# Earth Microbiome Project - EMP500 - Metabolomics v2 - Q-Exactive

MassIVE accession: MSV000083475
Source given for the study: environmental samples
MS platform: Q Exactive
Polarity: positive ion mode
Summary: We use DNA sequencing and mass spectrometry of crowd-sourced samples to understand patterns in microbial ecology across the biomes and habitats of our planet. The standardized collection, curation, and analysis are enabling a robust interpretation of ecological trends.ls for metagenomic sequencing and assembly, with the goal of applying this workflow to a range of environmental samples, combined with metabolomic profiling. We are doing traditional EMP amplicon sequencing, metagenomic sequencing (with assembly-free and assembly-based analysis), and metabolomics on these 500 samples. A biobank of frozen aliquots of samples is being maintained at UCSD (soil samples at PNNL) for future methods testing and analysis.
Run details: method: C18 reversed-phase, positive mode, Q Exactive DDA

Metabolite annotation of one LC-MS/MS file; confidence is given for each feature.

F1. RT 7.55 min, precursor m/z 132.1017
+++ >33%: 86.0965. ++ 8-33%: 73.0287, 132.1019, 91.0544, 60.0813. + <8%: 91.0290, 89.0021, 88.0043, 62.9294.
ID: C6H14NO2+; most likely C6H13NO2 as [M+H]+. No structure assigned. Class: Carboxylic acids and derivatives.
Candidates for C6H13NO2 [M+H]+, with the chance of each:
- Leucine, CC(C)CC(N)C(=O)O (21%)
- other (79%)
Peaks:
- m/z 132.1019 precursor
- m/z 86.0965 C5H12N+ (CH2O2 lost)
- m/z 73.0287 C3H5O2+ (C3H9N lost)
- m/z 60.0813 C3H10N+ (C3H4O2 lost)

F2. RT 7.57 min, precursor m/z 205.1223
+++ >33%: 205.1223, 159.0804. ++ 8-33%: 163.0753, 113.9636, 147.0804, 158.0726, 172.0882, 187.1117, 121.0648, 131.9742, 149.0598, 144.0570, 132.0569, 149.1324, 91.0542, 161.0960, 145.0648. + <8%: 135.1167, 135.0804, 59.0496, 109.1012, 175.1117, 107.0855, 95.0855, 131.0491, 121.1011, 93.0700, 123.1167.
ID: The ion is C13H17O2+.
Peaks:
- m/z 205.1223 precursor
- m/z 187.1117 C13H15O+ (H2O lost)
- m/z 175.1117 C12H15O+ (CH2O lost)
- m/z 172.0882 C12H12O+•
- m/z 163.0753 C10H11O2+ (C3H6 lost)
- m/z 161.0960 C11H13O+ (C2H4O lost)
- m/z 159.0804 C11H11O+ (C2H6O lost)
- m/z 158.0726 C11H10O+•
- m/z 149.1324 C11H17+ (C2O2 lost)
- m/z 149.0598 C9H9O2+ (C4H8 lost)
- m/z 147.0804 C10H11O+ (C3H6O lost)
- m/z 145.0648 C10H9O+ (C3H8O lost)
- m/z 144.0570 C10H8O+•
- m/z 135.0804 C9H11O+ (C4H6O lost)
- m/z 132.0569 C9H8O+•
- m/z 131.0491 C9H7O+ (C4H10O lost)
- m/z 123.1167 C9H15+ (C4H2O2 lost)
- m/z 121.0648 C8H9O+ (C5H8O lost)
- m/z 109.1012 C8H13+ (C5H4O2 lost)
- m/z 107.0855 C8H11+ (C5H6O2 lost)
- m/z 95.0855 C7H11+
- m/z 93.0700 C7H9+
- m/z 91.0542 C7H7+
- m/z 59.0496 C3H7O+

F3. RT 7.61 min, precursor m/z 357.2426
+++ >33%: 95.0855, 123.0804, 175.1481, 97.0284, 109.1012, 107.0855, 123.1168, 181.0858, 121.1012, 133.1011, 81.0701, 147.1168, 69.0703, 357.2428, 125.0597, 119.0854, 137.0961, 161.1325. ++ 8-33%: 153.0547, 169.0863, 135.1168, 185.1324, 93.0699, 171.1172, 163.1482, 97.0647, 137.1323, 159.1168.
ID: Best ion formula, uncertain: C23H33O3+.
Peaks:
- m/z 357.2428 precursor
- m/z 185.1324 C14H17+
- m/z 181.0858 C10H13O3+
- m/z 175.1481 C13H19+
- m/z 171.1172 C13H15+
- m/z 169.0863 C9H13O3+
- m/z 163.1482 C12H19+
- m/z 161.1325 C12H17+
- m/z 159.1168 C12H15+
- m/z 153.0547 C8H9O3+
- m/z 147.1168 C11H15+
- m/z 137.1323 C10H17+
- m/z 137.0961 C9H13O+
- m/z 133.1011 C10H13+
- m/z 125.0597 C7H9O2+
- m/z 123.1168 C9H15+
- m/z 123.0804 C8H11O+
- m/z 119.0854 C9H11+
- m/z 109.1012 C8H13+
- m/z 107.0855 C8H11+
- m/z 97.0647 C6H9O+
- m/z 97.0284 C5H5O2+
- m/z 95.0855 C7H11+
- m/z 93.0699 C7H9+
- m/z 81.0701 C6H9+
- m/z 69.0703 C5H9+
